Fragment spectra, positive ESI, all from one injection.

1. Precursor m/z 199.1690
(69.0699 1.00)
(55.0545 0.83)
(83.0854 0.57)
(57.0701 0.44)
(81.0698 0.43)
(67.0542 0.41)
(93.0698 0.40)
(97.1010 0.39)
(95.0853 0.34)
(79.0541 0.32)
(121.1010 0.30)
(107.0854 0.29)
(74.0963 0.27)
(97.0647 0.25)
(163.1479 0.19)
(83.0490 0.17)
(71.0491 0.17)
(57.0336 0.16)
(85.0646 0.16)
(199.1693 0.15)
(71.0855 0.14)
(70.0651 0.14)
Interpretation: [M+H-H2O]+ of 12-Hydroxy lauric acid (C12H24O3); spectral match. O=C(O)CCCCCCCCCCCO Ambiguous: 3-hydroxylauric acid fits too. Retention 0.1 min.
Peaks: m/z 199.1693 C12H23O2+ precursor; m/z 163.1479 C12H19+ (2 H2O lost); m/z 121.1010 C9H13+ (C3H10O2 lost); m/z 107.0854 C8H11+ (C4H12O2 lost); m/z 97.1010 C7H13+; m/z 97.0647 C6H9O+; m/z 95.0853 C7H11+; m/z 93.0698 C7H9+; m/z 85.0646 C5H9O+; m/z 83.0854 C6H11+; m/z 83.0490 C5H7O+; m/z 81.0698 C6H9+; m/z 79.0541 C6H7+; m/z 71.0855 C5H11+; m/z 71.0491 C4H7O+; m/z 69.0699 C5H9+; m/z 67.0542 C5H7+; m/z 57.0701 C4H9+; m/z 57.0336 C3H5O+; m/z 55.0545 C4H7+

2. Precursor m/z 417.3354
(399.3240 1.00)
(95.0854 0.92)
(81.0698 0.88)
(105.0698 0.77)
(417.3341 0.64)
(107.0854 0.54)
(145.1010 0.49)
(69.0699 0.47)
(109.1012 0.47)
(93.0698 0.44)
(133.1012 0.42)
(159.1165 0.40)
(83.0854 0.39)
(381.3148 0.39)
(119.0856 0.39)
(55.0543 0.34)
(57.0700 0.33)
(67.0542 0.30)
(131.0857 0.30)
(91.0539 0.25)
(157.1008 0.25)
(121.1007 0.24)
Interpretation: Level 3: related to the [M+H-H2O]+ ion of cholestan-6-oxo-3,5-diol (LMST01010126), CC(C)CCCC(C)C1CCC2C3CC(=O)C4(O)CC(O)CCC4(C)C3CCC12C, with +O (+15.9949 Da). (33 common, 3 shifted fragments) Ion formula C27H45O3+. Likely change: an extra oxygen (hydroxylated or oxidized form). The formula is firmer than the structure. Retention 0.1 min.
Peaks: m/z 417.3341 C27H45O3+ precursor; m/z 399.3240 C27H43O2+ (H2O lost); m/z 381.3148 C27H41O+ (2 H2O lost); m/z 159.1165 C12H15+; m/z 157.1008 C12H13+; m/z 145.1010 C11H13+; m/z 133.1012 C10H13+; m/z 131.0857 C10H11+; m/z 121.1007 C9H13+; m/z 119.0856 C9H11+; m/z 109.1012 C8H13+; m/z 107.0854 C8H11+; m/z 105.0698 C8H9+; m/z 95.0854 C7H11+; m/z 93.0698 C7H9+; m/z 83.0854 C6H11+; m/z 81.0698 C6H9+; m/z 69.0699 C5H9+; m/z 67.0542 C5H7+; m/z 57.0700 C4H9+; m/z 55.0543 C4H7+

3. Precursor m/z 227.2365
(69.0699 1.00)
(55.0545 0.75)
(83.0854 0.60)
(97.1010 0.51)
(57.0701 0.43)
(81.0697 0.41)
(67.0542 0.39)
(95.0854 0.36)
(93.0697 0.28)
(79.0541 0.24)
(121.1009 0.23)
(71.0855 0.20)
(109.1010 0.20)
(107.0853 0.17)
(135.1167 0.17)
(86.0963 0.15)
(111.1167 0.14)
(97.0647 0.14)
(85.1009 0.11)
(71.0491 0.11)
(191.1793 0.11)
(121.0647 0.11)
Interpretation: C15H31O+ fits the precursor and fragments; [M+H]+ of C15H30O. Structure not assigned. Retention 0.2 min.
Peaks: m/z 111.1167 C8H15+; m/z 109.1010 C8H13+; m/z 97.1010 C7H13+; m/z 95.0854 C7H11+; m/z 85.1009 C6H13+; m/z 83.0854 C6H11+; m/z 81.0697 C6H9+; m/z 71.0855 C5H11+; m/z 71.0491 C4H7O+; m/z 69.0699 C5H9+; m/z 67.0542 C5H7+; m/z 57.0701 C4H9+; m/z 55.0545 C4H7+

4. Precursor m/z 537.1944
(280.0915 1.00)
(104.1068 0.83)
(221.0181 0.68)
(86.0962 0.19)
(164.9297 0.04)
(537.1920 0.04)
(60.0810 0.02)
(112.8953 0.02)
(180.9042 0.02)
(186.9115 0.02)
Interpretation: The ion is C16H40N2NaO12P2+. Likely class: Glycerophospholipids. Retention 0.3 min.
Peaks: m/z 537.1920 C16H40N2NaO12P2+ precursor; m/z 280.0915 C8H20NNaO6P+; m/z 104.1068 C5H14NO+; m/z 86.0962 C5H12N+

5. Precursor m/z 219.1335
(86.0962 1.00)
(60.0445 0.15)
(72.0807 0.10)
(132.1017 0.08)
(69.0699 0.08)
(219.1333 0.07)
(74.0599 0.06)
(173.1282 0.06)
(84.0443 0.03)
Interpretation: Likely formula C9H18N2O4 ([M+H]+, ion C9H19N2O4+). Likely class: Carboxylic acids and derivatives. Retention 0.4 min.
Candidates for C9H18N2O4 [M+H]+, with the chance of each: 0.26 isoleucylserine, CCC(C)C(N)C(=O)NC(CO)C(=O)O; 0.06 Leu-Ser, CC(C)CC(N)C(=O)NC(CO)C(=O)O; 0.68 none of these
Peaks: m/z 219.1333 C9H19N2O4+ precursor; m/z 173.1282 C8H17N2O2+ (CH2O2 lost); m/z 132.1017 C6H14NO2+ (C3H5NO2 lost); m/z 86.0962 C5H12N+; m/z 74.0599 C3H8NO+; m/z 72.0807 C4H10N+; m/z 69.0699 C5H9+; m/z 60.0445 C2H6NO+

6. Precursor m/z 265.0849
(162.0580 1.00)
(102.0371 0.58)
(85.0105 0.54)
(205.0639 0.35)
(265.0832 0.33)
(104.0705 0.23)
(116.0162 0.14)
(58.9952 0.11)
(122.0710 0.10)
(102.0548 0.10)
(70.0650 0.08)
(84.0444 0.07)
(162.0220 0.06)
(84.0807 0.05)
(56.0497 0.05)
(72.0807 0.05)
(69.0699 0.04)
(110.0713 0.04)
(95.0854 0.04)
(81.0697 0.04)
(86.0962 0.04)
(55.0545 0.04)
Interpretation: Tentative composition C9H17N2O5S+. Retention 0.5 min.
Peaks: m/z 265.0832 C9H17N2O5S+ precursor; m/z 205.0639 C7H13N2O3S+ (C2H4O2 lost); m/z 162.0580 C6H12NO2S+; m/z 162.0220 C5H8NO3S+; m/z 116.0162 C4H6NOS+; m/z 104.0705 C4H10NO2+; m/z 102.0548 C4H8NO2+; m/z 102.0371 C4H8NS+; m/z 95.0854 C7H11+; m/z 86.0962 C5H12N+; m/z 85.0105 C4H5S+; m/z 84.0807 C5H10N+; m/z 84.0444 C4H6NO+; m/z 81.0697 C6H9+; m/z 72.0807 C4H10N+; m/z 70.0650 C4H8N+; m/z 69.0699 C5H9+; m/z 58.9952 C2H3S+; m/z 56.0497 C3H6N+

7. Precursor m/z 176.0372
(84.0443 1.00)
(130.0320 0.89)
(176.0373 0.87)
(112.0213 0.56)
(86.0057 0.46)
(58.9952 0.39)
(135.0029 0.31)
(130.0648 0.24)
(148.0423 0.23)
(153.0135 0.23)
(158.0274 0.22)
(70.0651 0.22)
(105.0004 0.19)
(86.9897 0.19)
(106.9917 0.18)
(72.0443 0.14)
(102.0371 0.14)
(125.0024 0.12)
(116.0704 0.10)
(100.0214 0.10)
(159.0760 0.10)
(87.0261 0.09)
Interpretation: The ion is C6H10NO3S+. Retention 0.7 min.
Peaks: m/z 176.0373 C6H10NO3S+ precursor; m/z 158.0274 C6H8NO2S+ (H2O lost); m/z 148.0423 C5H10NO2S+ (CO lost); m/z 130.0320 C5H8NOS+ (CH2O2 lost); m/z 116.0704 C5H10NO2+ (COS lost); m/z 112.0213 C5H6NS+ (CH2O2 + H2O lost); m/z 105.0004 C3H5O2S+ (C3H5NO lost); m/z 102.0371 C4H8NS+ (C2H2O3 lost); m/z 100.0214 C4H6NS+ (C2H4O3 lost); m/z 87.0261 C4H7S+ (C2H3NO3 lost); m/z 86.9897 C3H3OS+ (C3H7NO2 lost); m/z 86.0057 C3H4NS+ (C3H6O3 lost); m/z 84.0443 C4H6NO+ (C2H4O2S lost); m/z 72.0443 C3H6NO+; m/z 70.0651 C4H8N+; m/z 58.9952 C2H3S+

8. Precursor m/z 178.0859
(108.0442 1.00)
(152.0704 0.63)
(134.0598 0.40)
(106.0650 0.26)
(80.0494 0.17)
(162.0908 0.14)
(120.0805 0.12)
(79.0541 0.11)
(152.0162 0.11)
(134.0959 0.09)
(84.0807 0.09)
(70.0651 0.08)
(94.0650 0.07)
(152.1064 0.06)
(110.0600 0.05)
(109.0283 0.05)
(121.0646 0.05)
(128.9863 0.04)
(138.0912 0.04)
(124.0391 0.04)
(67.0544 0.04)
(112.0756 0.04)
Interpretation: The ion is C10H12NO2+. Retention 0.7 min.
Peaks: m/z 152.0704 C8H10NO2+ (C2H2 lost); m/z 134.0959 C9H12N+ (CO2 lost); m/z 134.0598 C8H8NO+ (C2H4O lost); m/z 124.0391 C6H6NO2+ (C4H6 lost); m/z 121.0646 C8H9O+ (C2H3NO lost); m/z 120.0805 C8H10N+ (C2H2O2 lost); m/z 110.0600 C6H8NO+ (C4H4O lost); m/z 109.0283 C6H5O2+ (C4H7N lost); m/z 108.0442 C6H6NO+ (C4H6O lost); m/z 106.0650 C7H8N+ (C3H4O2 lost); m/z 94.0650 C6H8N+ (C4H4O2 lost); m/z 80.0494 C5H6N+ (C5H6O2 lost); m/z 79.0541 C6H7+ (C4H5NO2 lost); m/z 70.0651 C4H8N+

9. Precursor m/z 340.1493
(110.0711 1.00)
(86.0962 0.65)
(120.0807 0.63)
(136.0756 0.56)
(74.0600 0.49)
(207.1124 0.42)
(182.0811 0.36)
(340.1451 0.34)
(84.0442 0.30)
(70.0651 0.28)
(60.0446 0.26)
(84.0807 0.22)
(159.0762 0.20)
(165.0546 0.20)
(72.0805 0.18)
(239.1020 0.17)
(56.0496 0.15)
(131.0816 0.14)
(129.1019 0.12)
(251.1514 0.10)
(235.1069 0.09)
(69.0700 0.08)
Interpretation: Likely formula C15H21N3O6 ([M+H]+, ion C15H22N3O6+). Retention 0.7 min.
Candidates for C15H21N3O6 [M+H]+, with the chance of each: 0.15 Ser-Ala-Tyr, CC(NC(=O)C(N)CO)C(=O)NC(Cc1ccc(O)cc1)C(=O)O; 0.85 none of these
Peaks: m/z 239.1020 C11H15N2O4+; m/z 235.1069 C12H15N2O3+; m/z 207.1124 C11H15N2O2+; m/z 182.0811 C9H12NO3+; m/z 165.0546 C9H9O3+; m/z 159.0762 C6H11N2O3+; m/z 136.0756 C8H10NO+; m/z 131.0816 C5H11N2O2+; m/z 129.1019 C6H13N2O+; m/z 120.0807 C8H10N+; m/z 110.0711 C5H8N3+; m/z 86.0962 C5H12N+; m/z 84.0807 C5H10N+; m/z 84.0442 C4H6NO+; m/z 74.0600 C3H8NO+; m/z 72.0805 C4H10N+; m/z 70.0651 C4H8N+; m/z 69.0700 C5H9+; m/z 60.0446 C2H6NO+; m/z 56.0496 C3H6N+

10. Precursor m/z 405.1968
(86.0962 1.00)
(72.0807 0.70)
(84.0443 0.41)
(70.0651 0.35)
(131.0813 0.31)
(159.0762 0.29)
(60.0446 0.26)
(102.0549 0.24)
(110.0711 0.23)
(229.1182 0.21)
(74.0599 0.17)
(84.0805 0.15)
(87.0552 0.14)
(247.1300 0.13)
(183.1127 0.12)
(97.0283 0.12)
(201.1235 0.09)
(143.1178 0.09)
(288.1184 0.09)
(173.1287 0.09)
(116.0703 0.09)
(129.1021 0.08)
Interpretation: Likely formula C16H28N4O8 ([M+H]+, ion C16H29N4O8+). Retention 0.7 min.
Peaks: m/z 288.1184 C11H18N3O6+; m/z 229.1182 C10H17N2O4+; m/z 201.1235 C9H17N2O3+; m/z 183.1127 C9H15N2O2+; m/z 173.1287 C8H17N2O2+; m/z 159.0762 C6H11N2O3+; m/z 143.1178 C7H15N2O+; m/z 131.0813 C5H11N2O2+; m/z 129.1021 C6H13N2O+; m/z 116.0703 C5H10NO2+; m/z 110.0711 C5H8N3+; m/z 102.0549 C4H8NO2+; m/z 97.0283 C5H5O2+; m/z 87.0552 C3H7N2O+; m/z 86.0962 C5H12N+; m/z 84.0805 C5H10N+; m/z 84.0443 C4H6NO+; m/z 74.0599 C3H8NO+; m/z 72.0807 C4H10N+; m/z 70.0651 C4H8N+; m/z 60.0446 C2H6NO+

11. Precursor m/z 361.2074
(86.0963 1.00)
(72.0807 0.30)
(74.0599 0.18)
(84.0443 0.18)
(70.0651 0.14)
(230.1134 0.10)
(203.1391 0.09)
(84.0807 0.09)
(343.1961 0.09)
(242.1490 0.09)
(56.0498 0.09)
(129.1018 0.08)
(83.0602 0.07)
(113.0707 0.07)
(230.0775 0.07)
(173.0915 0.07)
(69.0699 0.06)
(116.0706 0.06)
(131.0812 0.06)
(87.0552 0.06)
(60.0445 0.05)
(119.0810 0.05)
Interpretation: Likely formula C15H28N4O6 ([M+H]+, ion C15H29N4O6+). Retention 0.8 min.
Peaks: m/z 343.1961 C15H27N4O5+ (H2O lost); m/z 242.1490 C11H20N3O3+; m/z 230.1134 C9H16N3O4+; m/z 230.0775 C8H12N3O5+; m/z 203.1391 C9H19N2O3+; m/z 173.0915 C7H13N2O3+; m/z 131.0812 C5H11N2O2+; m/z 129.1018 C6H13N2O+; m/z 119.0810 C4H11N2O2+; m/z 116.0706 C5H10NO2+; m/z 113.0707 C5H9N2O+; m/z 87.0552 C3H7N2O+; m/z 86.0963 C5H12N+; m/z 84.0807 C5H10N+; m/z 84.0443 C4H6NO+; m/z 83.0602 C4H7N2+; m/z 74.0599 C3H8NO+; m/z 72.0807 C4H10N+; m/z 70.0651 C4H8N+; m/z 69.0699 C5H9+; m/z 60.0445 C2H6NO+; m/z 56.0498 C3H6N+

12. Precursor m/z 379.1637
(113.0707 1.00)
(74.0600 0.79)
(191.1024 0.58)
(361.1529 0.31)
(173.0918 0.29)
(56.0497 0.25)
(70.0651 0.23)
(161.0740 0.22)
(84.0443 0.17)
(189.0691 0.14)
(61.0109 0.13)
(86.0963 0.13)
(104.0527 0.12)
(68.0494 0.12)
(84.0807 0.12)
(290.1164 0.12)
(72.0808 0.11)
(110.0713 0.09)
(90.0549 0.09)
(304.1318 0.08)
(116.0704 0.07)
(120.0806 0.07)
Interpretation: Likely formula C14H26N4O6S ([M+H]+, ion C14H27N4O6S+). Retention 0.8 min.
Candidates for C14H26N4O6S [M+H]+, with the chance of each: 0.19 CSCCC(NC(=O)CN)C(=O)NC(C(=O)NC(C)C(=O)O)C(C)O (in silico); 0.81 none of these
Peaks: m/z 361.1529 C14H25N4O5S+ (H2O lost); m/z 304.1318 C12H22N3O4S+ (C2H5NO2 lost); m/z 290.1164 C11H20N3O4S+ (C3H7NO2 lost); m/z 191.1024 C7H15N2O4+; m/z 189.0691 C7H13N2O2S+; m/z 173.0918 C7H13N2O3+; m/z 161.0740 C6H13N2OS+; m/z 120.0806 C8H10N+; m/z 116.0704 C5H10NO2+; m/z 113.0707 C5H9N2O+; m/z 110.0713 C5H8N3+; m/z 104.0527 C4H10NS+; m/z 90.0549 C3H8NO2+; m/z 86.0963 C5H12N+; m/z 84.0807 C5H10N+; m/z 84.0443 C4H6NO+; m/z 74.0600 C3H8NO+; m/z 72.0808 C4H10N+; m/z 70.0651 C4H8N+; m/z 68.0494 C4H6N+; m/z 61.0109 C2H5S+; m/z 56.0497 C3H6N+

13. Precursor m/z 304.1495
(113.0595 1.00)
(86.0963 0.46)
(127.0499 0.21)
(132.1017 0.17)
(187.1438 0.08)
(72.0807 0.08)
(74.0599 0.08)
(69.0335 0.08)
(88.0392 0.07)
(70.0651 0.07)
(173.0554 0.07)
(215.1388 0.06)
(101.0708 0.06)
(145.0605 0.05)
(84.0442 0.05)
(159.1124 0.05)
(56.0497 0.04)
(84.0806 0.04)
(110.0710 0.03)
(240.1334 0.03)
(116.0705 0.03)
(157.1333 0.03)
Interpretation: Likely formula C12H21N3O6 ([M+H]+, ion C12H22N3O6+). Retention 0.9 min.
Candidates for C12H21N3O6 [M+H]+, with the chance of each: 0.09 Gly-Asp-Ile, CCC(C)C(NC(=O)C(CC(=O)O)NC(=O)CN)C(=O)O; 0.05 Gly-Asp-Leu, CC(C)CC(NC(=O)C(CC(=O)O)NC(=O)CN)C(=O)O; 0.86 none of these
Peaks: m/z 215.1388 C10H19N2O3+ (C2H3NO3 lost); m/z 187.1438 C9H19N2O2+; m/z 173.0554 C6H9N2O4+; m/z 159.1124 C7H15N2O2+; m/z 145.0605 C5H9N2O3+; m/z 132.1017 C6H14NO2+; m/z 127.0499 C5H7N2O2+; m/z 113.0595 C6H9O2+; m/z 101.0708 C4H9N2O+; m/z 88.0392 C3H6NO2+; m/z 86.0963 C5H12N+; m/z 84.0442 C4H6NO+; m/z 74.0599 C3H8NO+; m/z 72.0807 C4H10N+; m/z 70.0651 C4H8N+; m/z 69.0335 C4H5O+; m/z 56.0497 C3H6N+

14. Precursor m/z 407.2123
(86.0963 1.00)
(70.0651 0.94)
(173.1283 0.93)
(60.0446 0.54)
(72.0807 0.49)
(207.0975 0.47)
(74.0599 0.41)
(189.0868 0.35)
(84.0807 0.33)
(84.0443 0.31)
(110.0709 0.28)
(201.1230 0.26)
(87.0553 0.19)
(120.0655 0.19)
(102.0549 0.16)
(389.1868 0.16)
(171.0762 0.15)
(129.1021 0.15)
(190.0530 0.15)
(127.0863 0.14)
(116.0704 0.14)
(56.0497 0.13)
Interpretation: Likely formula C16H30N4O8 ([M+H]+, ion C16H31N4O8+). Retention 0.9 min.
Candidates for C16H30N4O8 [M+H]+, with the chance of each: 0.12 CC(C)CC(NC(=O)C(N)CO)C(=O)NC(CO)C(=O)NC(C(=O)O)C(C)O (in silico); 0.88 none of these
Peaks: m/z 207.0975 C7H15N2O5+; m/z 201.1230 C9H17N2O3+; m/z 189.0868 C7H13N2O4+; m/z 173.1283 C8H17N2O2+; m/z 171.0762 C7H11N2O3+; m/z 129.1021 C6H13N2O+; m/z 127.0863 C6H11N2O+; m/z 120.0655 C4H10NO3+; m/z 116.0704 C5H10NO2+; m/z 110.0709 C5H8N3+; m/z 102.0549 C4H8NO2+; m/z 87.0553 C3H7N2O+; m/z 86.0963 C5H12N+; m/z 84.0807 C5H10N+; m/z 84.0443 C4H6NO+; m/z 74.0599 C3H8NO+; m/z 72.0807 C4H10N+; m/z 70.0651 C4H8N+; m/z 60.0446 C2H6NO+; m/z 56.0497 C3H6N+

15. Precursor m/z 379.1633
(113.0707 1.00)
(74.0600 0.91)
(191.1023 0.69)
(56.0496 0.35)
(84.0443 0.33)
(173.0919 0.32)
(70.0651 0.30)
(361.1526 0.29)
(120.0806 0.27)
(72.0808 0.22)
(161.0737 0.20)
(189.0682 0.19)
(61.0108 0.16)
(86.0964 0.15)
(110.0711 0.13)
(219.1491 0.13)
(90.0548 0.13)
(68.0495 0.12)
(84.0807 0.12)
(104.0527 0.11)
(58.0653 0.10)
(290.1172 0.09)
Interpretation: Likely formula C14H26N4O6S ([M+H]+, ion C14H27N4O6S+). Retention 1.2 min.
Candidates for C14H26N4O6S [M+H]+, with the chance of each: 0.19 CSCCC(NC(=O)CN)C(=O)NC(C(=O)NC(C)C(=O)O)C(C)O (in silico); 0.81 none of these
Peaks: m/z 361.1526 C14H25N4O5S+ (H2O lost); m/z 290.1172 C11H20N3O4S+ (C3H7NO2 lost); m/z 219.1491 C13H19N2O+; m/z 191.1023 C7H15N2O4+; m/z 189.0682 C7H13N2O2S+; m/z 173.0919 C7H13N2O3+; m/z 161.0737 C6H13N2OS+; m/z 120.0806 C8H10N+; m/z 113.0707 C5H9N2O+; m/z 110.0711 C5H8N3+; m/z 104.0527 C4H10NS+; m/z 90.0548 C3H8NO2+; m/z 86.0964 C5H12N+; m/z 84.0807 C5H10N+; m/z 84.0443 C4H6NO+; m/z 74.0600 C3H8NO+; m/z 72.0808 C4H10N+; m/z 70.0651 C4H8N+; m/z 68.0495 C4H6N+; m/z 61.0108 C2H5S+; m/z 58.0653 C3H8N+; m/z 56.0496 C3H6N+

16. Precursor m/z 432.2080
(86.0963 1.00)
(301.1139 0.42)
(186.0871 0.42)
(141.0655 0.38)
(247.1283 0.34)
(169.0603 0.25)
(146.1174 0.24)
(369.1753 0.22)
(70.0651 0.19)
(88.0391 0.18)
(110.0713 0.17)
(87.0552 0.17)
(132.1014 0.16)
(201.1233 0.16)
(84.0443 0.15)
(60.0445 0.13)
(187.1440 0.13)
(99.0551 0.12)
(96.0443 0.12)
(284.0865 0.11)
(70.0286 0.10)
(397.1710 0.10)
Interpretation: Likely formula C17H29N5O8 ([M+H]+, ion C17H30N5O8+). Retention 1.2 min.
Candidates for C17H29N5O8 [M+H]+, with the chance of each: 0.17 CCC(C)C(NC(=O)C(CC(=O)O)NC(=O)C(CC(N)=O)NC(=O)C(C)N)C(=O)O (in silico); 0.83 none of these
Peaks: m/z 397.1710 C17H25N4O7+ (H2O + NH3 lost); m/z 369.1753 C16H25N4O6+ (CH5NO2 lost); m/z 301.1139 C11H17N4O6+; m/z 284.0865 C11H14N3O6+; m/z 247.1283 C10H19N2O5+; m/z 201.1233 C9H17N2O3+; m/z 187.1440 C9H19N2O2+; m/z 186.0871 C7H12N3O3+; m/z 169.0603 C7H9N2O3+; m/z 146.1174 C7H16NO2+; m/z 141.0655 C6H9N2O2+; m/z 132.1014 C6H14NO2+; m/z 110.0713 C5H8N3+; m/z 99.0551 C4H7N2O+; m/z 96.0443 C5H6NO+; m/z 88.0391 C3H6NO2+; m/z 87.0552 C3H7N2O+; m/z 86.0963 C5H12N+; m/z 84.0443 C4H6NO+; m/z 70.0651 C4H8N+; m/z 70.0286 C3H4NO+; m/z 60.0445 C2H6NO+

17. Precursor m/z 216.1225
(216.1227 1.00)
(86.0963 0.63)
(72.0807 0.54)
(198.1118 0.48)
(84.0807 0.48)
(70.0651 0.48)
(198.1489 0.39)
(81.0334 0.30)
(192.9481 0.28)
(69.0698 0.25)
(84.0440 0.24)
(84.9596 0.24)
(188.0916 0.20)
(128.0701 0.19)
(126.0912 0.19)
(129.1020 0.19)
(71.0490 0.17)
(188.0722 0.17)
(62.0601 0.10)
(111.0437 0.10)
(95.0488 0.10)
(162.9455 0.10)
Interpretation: Likely formula C10H17NO4 ([M+H]+, ion C10H18NO4+). Retention 1.3 min.
Peaks: m/z 216.1227 C10H18NO4+ precursor; m/z 198.1118 C10H16NO3+ (H2O lost); m/z 188.0916 C8H14NO4+ (C2H4 lost); m/z 128.0701 C6H10NO2+ (C4H8O2 lost); m/z 126.0912 C7H12NO+ (C3H6O3 lost); m/z 111.0437 C6H7O2+; m/z 95.0488 C6H7O+; m/z 86.0963 C5H12N+; m/z 84.0807 C5H10N+; m/z 84.0440 C4H6NO+; m/z 81.0334 C5H5O+; m/z 72.0807 C4H10N+; m/z 71.0490 C4H7O+; m/z 70.0651 C4H8N+; m/z 69.0698 C5H9+; m/z 62.0601 C2H8NO+

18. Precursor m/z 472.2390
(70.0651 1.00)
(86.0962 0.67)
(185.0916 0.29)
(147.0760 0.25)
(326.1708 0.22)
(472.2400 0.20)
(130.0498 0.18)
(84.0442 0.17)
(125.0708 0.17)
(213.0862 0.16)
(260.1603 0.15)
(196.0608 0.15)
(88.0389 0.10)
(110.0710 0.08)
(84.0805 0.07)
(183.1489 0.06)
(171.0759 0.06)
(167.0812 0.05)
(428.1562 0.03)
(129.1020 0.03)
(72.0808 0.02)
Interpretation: Likely formula C20H33N5O8 ([M+H]+, ion C20H34N5O8+). Retention 1.9 min.
Candidates for C20H33N5O8 [M+H]+, with the chance of each: 0.11 CCC(C)C(NC(=O)C1CCCN1C(=O)C(N)CC(=O)O)C(=O)NC(CCC(N)=O)C(=O)O (in silico); 0.89 none of these
Peaks: m/z 472.2400 C20H34N5O8+ precursor; m/z 326.1708 C15H24N3O5+; m/z 260.1603 C11H22N3O4+; m/z 213.0862 C9H13N2O4+; m/z 185.0916 C8H13N2O3+; m/z 183.1489 C10H19N2O+; m/z 171.0759 C7H11N2O3+; m/z 167.0812 C8H11N2O2+; m/z 147.0760 C5H11N2O3+; m/z 130.0498 C5H8NO3+; m/z 125.0708 C6H9N2O+; m/z 110.0710 C5H8N3+; m/z 88.0389 C3H6NO2+; m/z 86.0962 C5H12N+; m/z 84.0805 C5H10N+; m/z 84.0442 C4H6NO+; m/z 70.0651 C4H8N+

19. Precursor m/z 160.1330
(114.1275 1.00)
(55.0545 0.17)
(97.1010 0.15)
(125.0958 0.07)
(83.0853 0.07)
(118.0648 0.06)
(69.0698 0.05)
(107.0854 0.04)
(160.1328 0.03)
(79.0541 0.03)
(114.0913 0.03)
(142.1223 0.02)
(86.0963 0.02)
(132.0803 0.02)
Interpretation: Level 3: related to the [M+H]+ ion of Imagabalin, CCCC(C)CC(N)CC(=O)O, with -CH2 (-14.0157 Da). 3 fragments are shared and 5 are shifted. Formula C8H17NO2, [M+H]+. Likely change: one CH2 fewer (demethylated form or lower homolog). The scaffold is a hypothesis. Retention 2.2 min.
Peaks: m/z 160.1328 C8H18NO2+ precursor; m/z 125.0958 C8H13O+ (H2O + NH3 lost); m/z 114.1275 C7H16N+ (CH2O2 lost); m/z 107.0854 C8H11+ (2 H2O + NH3 lost); m/z 97.1010 C7H13+ (CH5NO2 lost); m/z 83.0853 C6H11+ (C2H7NO2 lost); m/z 79.0541 C6H7+ (C2H11NO2 lost); m/z 69.0698 C5H9+ (C3H9NO2 lost); m/z 55.0545 C4H7+

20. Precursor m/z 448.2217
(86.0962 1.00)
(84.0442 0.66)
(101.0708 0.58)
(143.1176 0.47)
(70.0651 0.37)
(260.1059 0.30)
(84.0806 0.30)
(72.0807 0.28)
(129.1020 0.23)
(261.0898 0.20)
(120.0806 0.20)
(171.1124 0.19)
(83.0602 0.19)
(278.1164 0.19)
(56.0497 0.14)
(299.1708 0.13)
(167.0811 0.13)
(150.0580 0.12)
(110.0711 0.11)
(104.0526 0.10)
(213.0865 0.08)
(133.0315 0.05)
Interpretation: Likely formula C18H33N5O6S ([M+H]+, ion C18H34N5O6S+). Retention 2.3 min.
Candidates for C18H33N5O6S [M+H]+, with the chance of each: 0.11 CSCCC(NC(=O)C(CCC(N)=O)NC(=O)C(CC(C)C)NC(=O)CN)C(=O)O (in silico); 0.89 none of these
Peaks: m/z 299.1708 C13H23N4O4+; m/z 278.1164 C10H20N3O4S+; m/z 261.0898 C10H17N2O4S+; m/z 260.1059 C10H18N3O3S+; m/z 213.0865 C9H13N2O4+; m/z 171.1124 C8H15N2O2+; m/z 167.0811 C8H11N2O2+; m/z 150.0580 C5H12NO2S+; m/z 143.1176 C7H15N2O+; m/z 133.0315 C5H9O2S+; m/z 129.1020 C6H13N2O+; m/z 120.0806 C8H10N+; m/z 110.0711 C5H8N3+; m/z 104.0526 C4H10NS+; m/z 101.0708 C4H9N2O+; m/z 86.0962 C5H12N+; m/z 84.0806 C5H10N+; m/z 84.0442 C4H6NO+; m/z 83.0602 C4H7N2+; m/z 72.0807 C4H10N+; m/z 70.0651 C4H8N+; m/z 56.0497 C3H6N+

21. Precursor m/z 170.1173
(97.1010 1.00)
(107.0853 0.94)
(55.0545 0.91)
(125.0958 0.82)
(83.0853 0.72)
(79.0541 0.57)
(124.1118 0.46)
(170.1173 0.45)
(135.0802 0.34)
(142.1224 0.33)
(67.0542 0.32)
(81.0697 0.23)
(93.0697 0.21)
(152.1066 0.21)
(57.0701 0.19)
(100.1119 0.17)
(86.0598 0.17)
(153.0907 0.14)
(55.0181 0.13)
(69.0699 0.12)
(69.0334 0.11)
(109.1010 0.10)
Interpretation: Level 3: related to the [M+H-H2O]+ ion of Azelaic acid, O=C(O)CCCCCCCC(=O)O, with +HN -O (-0.9840 Da). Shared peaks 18, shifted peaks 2. Ion formula C9H16NO2+. Likely change: O replaced by NH (such as acid to amide). The formula is firmer than the structure. Retention 2.3 min.
Peaks: m/z 170.1173 C9H16NO2+ precursor; m/z 135.0802 C9H11O+ (H2O + NH3 lost); m/z 125.0958 C8H13O+ (CH3NO lost); m/z 124.1118 C8H14N+ (CH2O2 lost); m/z 107.0853 C8H11+ (CH5NO2 lost); m/z 100.1119 C6H14N+ (C3H2O2 lost); m/z 97.1010 C7H13+ (C2H3NO2 lost); m/z 93.0697 C7H9+ (C2H7NO2 lost); m/z 86.0598 C4H8NO+ (C5H8O lost); m/z 83.0853 C6H11+ (C3H5NO2 lost); m/z 81.0697 C6H9+ (C3H7NO2 lost); m/z 79.0541 C6H7+ (C3H9NO2 lost); m/z 69.0699 C5H9+; m/z 69.0334 C4H5O+; m/z 67.0542 C5H7+; m/z 55.0545 C4H7+; m/z 55.0181 C3H3O+

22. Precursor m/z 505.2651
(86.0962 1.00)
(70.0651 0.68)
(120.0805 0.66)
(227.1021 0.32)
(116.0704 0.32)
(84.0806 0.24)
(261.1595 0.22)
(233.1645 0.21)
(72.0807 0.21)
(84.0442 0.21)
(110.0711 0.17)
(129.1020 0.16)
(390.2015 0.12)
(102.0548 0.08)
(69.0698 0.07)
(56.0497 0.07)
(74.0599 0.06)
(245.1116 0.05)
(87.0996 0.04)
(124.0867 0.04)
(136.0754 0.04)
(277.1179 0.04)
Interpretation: Likely formula C25H36N4O7 ([M+H]+, ion C25H37N4O7+). Retention 2.3 min.
Candidates for C25H36N4O7 [M+H]+, with the chance of each: 0.19 CCC(C)C(N)C(=O)NC(Cc1ccccc1)C(=O)NC(CCC(=O)O)C(=O)N1CCCC1C(=O)O (in silico); 0.81 none of these
Peaks: m/z 390.2015 C20H28N3O5+; m/z 261.1595 C15H21N2O2+; m/z 233.1645 C14H21N2O+; m/z 227.1021 C10H15N2O4+; m/z 129.1020 C6H13N2O+; m/z 124.0867 C6H10N3+; m/z 120.0805 C8H10N+; m/z 116.0704 C5H10NO2+; m/z 110.0711 C5H8N3+; m/z 102.0548 C4H8NO2+; m/z 86.0962 C5H12N+; m/z 84.0806 C5H10N+; m/z 84.0442 C4H6NO+; m/z 74.0599 C3H8NO+; m/z 72.0807 C4H10N+; m/z 70.0651 C4H8N+; m/z 69.0698 C5H9+; m/z 56.0497 C3H6N+

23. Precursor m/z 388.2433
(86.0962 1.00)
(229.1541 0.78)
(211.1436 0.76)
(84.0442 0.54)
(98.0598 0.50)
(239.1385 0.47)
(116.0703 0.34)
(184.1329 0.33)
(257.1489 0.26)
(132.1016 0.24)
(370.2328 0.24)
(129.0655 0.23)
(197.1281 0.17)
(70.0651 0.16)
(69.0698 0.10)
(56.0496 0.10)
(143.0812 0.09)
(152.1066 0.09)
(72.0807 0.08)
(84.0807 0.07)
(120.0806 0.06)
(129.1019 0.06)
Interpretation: Likely formula C18H33N3O6 ([M+H]+, ion C18H34N3O6+). Retention 2.3 min.
Peaks: m/z 370.2328 C18H32N3O5+ (H2O lost); m/z 257.1489 C12H21N2O4+; m/z 239.1385 C12H19N2O3+; m/z 229.1541 C11H21N2O3+; m/z 211.1436 C11H19N2O2+; m/z 197.1281 C10H17N2O2+; m/z 184.1329 C10H18NO2+; m/z 152.1066 C9H14NO+; m/z 143.0812 C6H11N2O2+; m/z 132.1016 C6H14NO2+; m/z 129.1019 C6H13N2O+; m/z 129.0655 C5H9N2O2+; m/z 120.0806 C8H10N+; m/z 116.0703 C5H10NO2+; m/z 98.0598 C5H8NO+; m/z 86.0962 C5H12N+; m/z 84.0807 C5H10N+; m/z 84.0442 C4H6NO+; m/z 72.0807 C4H10N+; m/z 70.0651 C4H8N+; m/z 69.0698 C5H9+; m/z 56.0496 C3H6N+

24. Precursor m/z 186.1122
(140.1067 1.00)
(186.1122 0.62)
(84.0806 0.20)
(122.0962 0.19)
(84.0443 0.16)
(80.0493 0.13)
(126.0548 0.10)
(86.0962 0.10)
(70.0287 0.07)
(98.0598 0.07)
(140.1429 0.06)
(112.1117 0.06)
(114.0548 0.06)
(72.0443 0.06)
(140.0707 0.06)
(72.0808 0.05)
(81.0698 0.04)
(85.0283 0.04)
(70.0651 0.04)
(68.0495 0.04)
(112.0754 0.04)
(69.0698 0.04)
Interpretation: The ion is C9H16NO3+. Retention 2.3 min.
Peaks: m/z 186.1122 C9H16NO3+ precursor; m/z 140.1067 C8H14NO+ (CH2O2 lost); m/z 140.0707 C7H10NO2+ (C2H6O lost); m/z 126.0548 C6H8NO2+ (C3H8O lost); m/z 122.0962 C8H12N+ (CH2O2 + H2O lost); m/z 114.0548 C5H8NO2+ (C4H8O lost); m/z 112.1117 C7H14N+ (C2H2O3 lost); m/z 98.0598 C5H8NO+ (C4H8O2 lost); m/z 86.0962 C5H12N+; m/z 85.0283 C4H5O2+; m/z 84.0806 C5H10N+; m/z 84.0443 C4H6NO+; m/z 81.0698 C6H9+; m/z 80.0493 C5H6N+; m/z 72.0808 C4H10N+; m/z 72.0443 C3H6NO+; m/z 70.0651 C4H8N+; m/z 70.0287 C3H4NO+

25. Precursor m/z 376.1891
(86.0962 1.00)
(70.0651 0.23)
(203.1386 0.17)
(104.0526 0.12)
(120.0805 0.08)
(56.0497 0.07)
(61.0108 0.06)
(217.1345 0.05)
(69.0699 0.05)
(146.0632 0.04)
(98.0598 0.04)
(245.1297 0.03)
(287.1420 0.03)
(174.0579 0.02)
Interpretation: Likely formula C16H29N3O5S ([M+H]+, ion C16H30N3O5S+). Retention 2.4 min.
Candidates for C16H29N3O5S [M+H]+, with the chance of each: 0.10 CSCCC(NC(C)=O)C(=O)NC(CC(C)C)C(=O)NC(C)C(=O)O (in silico); 0.04 COC(=O)CNC(=O)C(CC(C)C)NC(=O)C(CCSC)NC(C)=O (in silico); 0.86 none of these
Peaks: m/z 203.1386 C9H19N2O3+; m/z 120.0805 C8H10N+; m/z 104.0526 C4H10NS+; m/z 86.0962 C5H12N+; m/z 70.0651 C4H8N+; m/z 69.0699 C5H9+; m/z 61.0108 C2H5S+; m/z 56.0497 C3H6N+

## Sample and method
Species: Mus musculus
Mass spectrometer: Q Exactive
Material: stomach tissue
Time: 12 days
Stomach position: right
Health: uninfected
Method: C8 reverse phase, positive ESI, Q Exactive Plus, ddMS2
Data set: Mice GIMap Stomach Positive
